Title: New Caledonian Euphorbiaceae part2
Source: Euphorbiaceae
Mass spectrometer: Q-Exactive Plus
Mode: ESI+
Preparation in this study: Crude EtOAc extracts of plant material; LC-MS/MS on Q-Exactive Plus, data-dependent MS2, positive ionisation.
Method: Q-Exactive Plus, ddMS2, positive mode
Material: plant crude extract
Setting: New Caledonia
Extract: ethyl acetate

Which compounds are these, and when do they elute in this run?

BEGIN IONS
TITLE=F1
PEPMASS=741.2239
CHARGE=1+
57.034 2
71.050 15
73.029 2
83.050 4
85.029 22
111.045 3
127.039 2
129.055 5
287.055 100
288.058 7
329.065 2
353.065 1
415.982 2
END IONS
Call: Putatively Clitorin (C33H40O19, [M+H]+): CC1OC(OCC2OC(Oc3c(-c4ccc(O)cc4)oc4cc(O)cc(O)c4c3=O)C(OC3OC(C)C(O)C(O)C3O)C(O)C2O)C(O)C(O)C1O Ambiguous: Kaempferol-3-O-galactoside-6''-rhamnoside-3'''-rha (CC1OC(OC2C(O)C(C)OC(OCC3OC(Oc4c(-c5ccc(O)cc5)oc5cc(O)cc(O)c5c4=O)C(O)C(O)C3O)C2O)C(O)C(O)C1O) fits too. Retention time: 1.8 min.
Peak assignments: m/z 57.034 C3H5O+; m/z 71.050 C4H7O+; m/z 73.029 C3H5O2+; m/z 83.050 C5H7O+; m/z 85.029 C4H5O2+; m/z 111.045 C6H7O2+; m/z 127.039 C6H7O3+; m/z 129.055 C6H9O3+; m/z 287.055 C15H11O6+; m/z 329.065 C17H13O7+

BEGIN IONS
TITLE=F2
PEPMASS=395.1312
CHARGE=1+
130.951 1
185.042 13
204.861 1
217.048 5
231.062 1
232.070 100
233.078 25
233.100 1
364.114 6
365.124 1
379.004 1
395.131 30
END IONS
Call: [M+Na]+, C17H24O9, COc1cc(C=CCO)cc(OC)c1OC1OC(CO)C(O)C(O)C1O, Syringin [level 2] A positional isomer or stereoisomer could give the same spectrum. Retention time: 1.3 min.
Peak assignments: m/z 185.042 C6H10NaO5+; m/z 217.048 C10H10NaO4+; m/z 232.070 C11H13NaO4+•; m/z 395.131 C17H24NaO9+ precursor

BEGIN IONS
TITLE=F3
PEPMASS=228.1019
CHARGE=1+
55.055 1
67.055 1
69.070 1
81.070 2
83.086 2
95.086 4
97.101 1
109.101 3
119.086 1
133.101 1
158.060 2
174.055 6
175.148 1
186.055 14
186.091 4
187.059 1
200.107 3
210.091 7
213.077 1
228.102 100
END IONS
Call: C14H13NO2, [M+H]+: Flindersine or an isomer (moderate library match). CC1(C)C=Cc2c(O)nc3ccccc3c2O1. (Quinolines and derivatives). Retention time: 3.9 min.
Peak assignments: m/z 158.060 C10H8NO+ (loss of C4H6O); m/z 174.055 C10H8NO2+ (loss of C4H6); m/z 186.055 C11H8NO2+ (loss of C3H6); m/z 186.091 C12H12NO+ (loss of C2H2O); m/z 200.107 C13H14NO+ (loss of CO); m/z 210.091 C14H12NO+ (loss of H2O); m/z 228.102 C14H14NO2+ precursor

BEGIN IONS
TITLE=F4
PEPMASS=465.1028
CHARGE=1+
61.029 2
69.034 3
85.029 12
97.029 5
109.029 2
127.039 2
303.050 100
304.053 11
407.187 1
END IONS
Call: C21H20O12, seen as [M+H]+. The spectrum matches Isoquercitroside, c1(O)cc(-c2oc3cc(O)cc(O)c3c(=O)c2OC2OC(C(O)CO)C(O)C2O)ccc1O (MSI level 2). Alternative with the same formula: Hyperoside (O=c1c(OC2OC(CO)C(O)C(O)C2O)c(-c2ccc(O)c(O)c2)oc2cc(O)cc(O)c12). Retention time: 1.8 min.
Peak assignments: m/z 61.029 C2H5O2+; m/z 69.034 C4H5O+; m/z 85.029 C4H5O2+; m/z 97.029 C5H5O2+; m/z 109.029 C6H5O2+; m/z 127.039 C6H7O3+; m/z 303.050 C15H11O7+

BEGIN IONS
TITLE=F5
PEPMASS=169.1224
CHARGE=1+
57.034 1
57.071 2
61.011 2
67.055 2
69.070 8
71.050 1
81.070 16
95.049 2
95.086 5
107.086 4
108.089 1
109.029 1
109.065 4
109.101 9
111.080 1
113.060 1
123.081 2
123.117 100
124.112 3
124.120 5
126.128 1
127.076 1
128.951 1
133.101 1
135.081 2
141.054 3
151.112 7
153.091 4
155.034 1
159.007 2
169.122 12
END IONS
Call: Tentative: Geranic acid (C10H16O2, [M+H]+), CC(C)=CCCC(C)=CC(=O)O, or a close isomer. (Lipids and lipid-like molecules > Prenol lipids). Retention time: 1.9 min.
Peak assignments: m/z 69.070 C5H9+; m/z 81.070 C6H9+ (loss of C4H8O2); m/z 95.086 C7H11+ (loss of C3H6O2); m/z 107.086 C8H11+ (loss of C2H6O2); m/z 109.101 C8H13+ (loss of C2H4O2); m/z 123.117 C9H15+ (loss of CH2O2); m/z 151.112 C10H15O+ (loss of H2O); m/z 169.122 C10H17O2+ precursor

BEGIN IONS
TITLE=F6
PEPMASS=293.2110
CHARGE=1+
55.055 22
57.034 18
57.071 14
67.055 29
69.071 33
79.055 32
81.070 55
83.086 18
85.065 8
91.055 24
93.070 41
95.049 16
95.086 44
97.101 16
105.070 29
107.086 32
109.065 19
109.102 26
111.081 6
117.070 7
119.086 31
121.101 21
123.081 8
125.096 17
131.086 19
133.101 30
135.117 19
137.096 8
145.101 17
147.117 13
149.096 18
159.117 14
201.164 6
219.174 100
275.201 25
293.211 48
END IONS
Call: Level 4: C18H29O3+. Retention time: 5.4 min.
Peak assignments: m/z 55.055 C4H7+; m/z 57.034 C3H5O+; m/z 57.071 C4H9+; m/z 67.055 C5H7+; m/z 69.071 C5H9+; m/z 79.055 C6H7+; m/z 81.070 C6H9+; m/z 83.086 C6H11+; m/z 85.065 C5H9O+; m/z 91.055 C7H7+; m/z 93.070 C7H9+; m/z 95.049 C6H7O+; m/z 95.086 C7H11+; m/z 97.101 C7H13+; m/z 105.070 C8H9+; m/z 107.086 C8H11+; m/z 109.065 C7H9O+; m/z 109.102 C8H13+; m/z 111.081 C7H11O+; m/z 117.070 C9H9+; m/z 119.086 C9H11+; m/z 123.081 C8H11O+; m/z 125.096 C8H13O+; m/z 131.086 C10H11+; m/z 135.117 C10H15+; m/z 137.096 C9H13O+; m/z 145.101 C11H13+; m/z 147.117 C11H15+; m/z 149.096 C10H13O+; m/z 159.117 C12H15+; m/z 201.164 C15H21+ (loss of C3H8O3); m/z 219.174 C15H23O+ (loss of C3H6O2); m/z 275.201 C18H27O2+ (loss of H2O); m/z 293.211 C18H29O3+ precursor
